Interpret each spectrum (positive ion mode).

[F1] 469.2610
- VERY STRONG (>70%): 109.1010 [C8H13+] / 95.0854 [C7H11+]
- STRONG (30-70%): 137.1322 [C10H17+] / 123.1166 [C9H15+] / 121.1010 [C9H13+] / 107.0854 [C8H11+] / 81.0699 [C6H9+]
- MEDIUM (10-30%): 389.3047 [C25H41O3+ loss of SO3] / 135.1165 [C10H15+] / 93.0698 [C7H9+]
Call: Composition C25H41O6S+; not identified further. This ion alone may not settle the call. It comes off at 6.0 min.

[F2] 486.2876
- VERY STRONG (>70%): 137.1323 [C10H17+] / 123.1167 [C9H15+] / 109.1011 [C8H13+] / 95.0855 [C7H11+]
- STRONG (30-70%): 469.2609 [C25H41O6S+ loss of NH3] / 389.3047 [C25H41O3+ loss of H3NO3S] / 371.2944 / 149.1324 [C11H17+] / 135.1165 [C10H15+] / 81.0700 [C6H9+]
Call: Ion C25H44NO6S+, likely [M+NH4]+ of C25H40O6S; structure open. It comes off at 6.0 min.
Possible structures for C25H40O6S [M+NH4]+ (probability): halisulfate 9, CC1CCC2C(=CCCC2(C)C)C1(C)CCC(CCCC1=CC(=O)OC1)COS(=O)(=O)O: 0.07 | CC1CCC2C(=CCCC2(C)C)C1(C)CCC(CCCC1=CCOC1=O)COS(=O)(=O)O: 0.05 | not listed: 0.88

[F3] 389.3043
- VERY STRONG (>70%): 109.1010 [C8H13+] / 95.0854 [C7H11+]
- STRONG (30-70%): 389.3070 [C25H41O3+ (precursor)] / 137.1324 [C10H17+] / 123.1167 [C9H15+] / 107.0852 [C8H11+] / 81.0700 [C6H9+]
- MEDIUM (10-30%): 149.1323 [C11H17+] / 121.1010 [C9H13+] / 93.0699 [C7H9+]
Call: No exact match. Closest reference: FA 22:4 ([M+H]+ 333.2788), shifted by +56.0262 (+C3H4O). 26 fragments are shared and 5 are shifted. That gives C25H40O3 ([M+H]+). Treat the relationship as a lead only. Co-elutes with F1, which gives this ion as a fragment: possibly formed in the source. It comes off at 6.0 min.

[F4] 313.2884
- VERY STRONG (>70%): 313.2886 [C23H37+ (precursor)]
- MEDIUM (10-30%): 243.2108 [C18H27+ loss of C5H10] / 231.2105 [C17H27+ loss of C6H10] / 217.1945 [C16H25+ loss of C7H12] / 203.1788 [C15H23+] / 189.1635 [C14H21+] / 123.1165 [C9H15+] / 109.1011 [C8H13+] / 95.0854 [C7H11+] / 81.0700 [C6H9+]
Call: Composition C23H37+; not identified further. It comes off at 6.0 min.

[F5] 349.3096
- VERY STRONG (>70%): 331.2993 [C23H39O+ loss of H2O] / 191.1791 [C14H23+] / 163.1480 [C12H19+] / 149.1324 [C11H17+]
- STRONG (30-70%): 121.1011 [C9H13+] / 109.1011 [C8H13+] / 95.0855 [C7H11+]
- MEDIUM (10-30%): 135.1165 [C10H15+] / 107.0855 [C8H11+] / 81.0700 [C6H9+]
Call: Composition C23H41O2+; not identified further. It comes off at 6.0 min.

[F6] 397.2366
- VERY STRONG (>70%): 135.0803 [C9H11O+]
- STRONG (30-70%): 397.2358 [C25H33O4+ (precursor)]
- MEDIUM (10-30%): 379.2258 [C25H31O3+ loss of H2O] / 271.2056 [C19H27O+] / 135.1165 [C10H15+] / 98.9841 / 95.0853 [C7H11+] / 81.0699 [C6H9+] / 75.0442 [C3H7O2+] / 71.0857 [C5H11+]
Call: Composition C25H33O4+; not identified further. Class: Prenol lipids. It comes off at 6.1 min.

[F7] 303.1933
- VERY STRONG (>70%): 303.1935 [C17H28NaO3+ (precursor)]
- MEDIUM (10-30%): 163.0750 [C10H11O2+] / 135.0802 [C9H11O+] / 107.0855 [C8H11+] / 95.0854 [C7H11+]
- WEAK (<10%): 161.0960 [C11H13O+] / 131.0853 [C10H11+] / 117.0697 [C9H9+] / 107.0494 [C7H7O+] / 79.0544 [C6H7+]
Call: Composition C17H28NaO3+; not identified further. This ion alone may not settle the call. It comes off at 6.1 min.

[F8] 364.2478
- VERY STRONG (>70%): 170.1173 [C9H16NO2+] / 149.1324 [C11H17+]
- MEDIUM (10-30%): 364.2486 [C21H34NO4+ (precursor)] / 167.1427 [C11H19O+] / 144.0654 [C6H10NO3+] / 121.1012 [C9H13+] / 109.1011 [C8H13+] / 107.0855 [C8H11+] / 93.0699 [C7H9+] / 85.0648 [C5H9O+]
Call: Composition C21H34NO4+; not identified further. It comes off at 6.2 min.

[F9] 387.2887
- VERY STRONG (>70%): 387.2879 [C25H39O3+ (precursor)] / 109.1011 [C8H13+] / 95.0854 [C7H11+]
- STRONG (30-70%): 369.2781 [C25H37O2+ loss of H2O] / 163.1480 [C12H19+] / 135.1167 [C10H15+] / 121.1012 [C9H13+] / 107.0853 [C8H11+] / 81.0700 [C6H9+] / 74.0602
Call: Composition C25H39O3+; not identified further. It comes off at 6.2 min.

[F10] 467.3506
- VERY STRONG (>70%): 191.1792 [C14H23+]
- MEDIUM (10-30%): 149.1324 [C11H17+] / 135.1165 [C10H15+] / 123.1165 [C9H15+] / 121.1009 [C9H13+] / 109.1012 [C8H13+] / 95.0854 [C7H11+]
- WEAK (<10%): 163.0753 [C10H11O2+] / 107.0853 [C8H11+] / 81.0699 [C6H9+]
Call: Composition C31H47O3+; not identified further. Class: Prenol lipids. It comes off at 6.2 min.
Possible structures for C31H46O3 [M+H]+ (probability): CC(=CCC1=CC(=O)C=CC1=O)CCCC(C)C(O)CC1C(C)=CCC2C(C)(C)CCCC12C: 0.38 | CC1=CCC2C(C)(C)CCCC2(C)C1CC(O)C(C)CCCC1(C)C=Cc2cc(O)ccc2O1: 0.04 | not listed: 0.58

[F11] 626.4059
- VERY STRONG (>70%): 280.0812 [C13H14NO6+]
- MEDIUM (10-30%): 608.3931 [C37H54NO6+ loss of H2O] / 236.0917 [C12H14NO4+] / 191.1790 [C14H23+]
- WEAK (<10%): 280.1106 [C21H14N+] / 268.0822 [C12H14NO6+] / 218.0814 [C12H12NO3+] / 163.1479 [C12H19+] / 144.0654 [C6H10NO3+] / 95.0855 [C7H11+]
Call: Tentative composition C37H56NO7+. It comes off at 6.2 min.

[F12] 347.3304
- VERY STRONG (>70%): 163.1480 [C12H19+]
- STRONG (30-70%): 149.1324 [C11H17+]
- MEDIUM (10-30%): 347.3307 [C24H43O+ (precursor)] / 109.1012 [C8H13+] / 107.0851 [C8H11+] / 95.0854 [C7H11+] / 81.0700 [C6H9+]
- WEAK (<10%): 135.1167 [C10H15+] / 121.1012 [C9H13+] / 69.0701 [C5H9+]
Call: Composition C24H43O+; not identified further. It comes off at 6.3 min.

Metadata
Source given for the study: environmental samples
Instrument: Q Exactive
Method: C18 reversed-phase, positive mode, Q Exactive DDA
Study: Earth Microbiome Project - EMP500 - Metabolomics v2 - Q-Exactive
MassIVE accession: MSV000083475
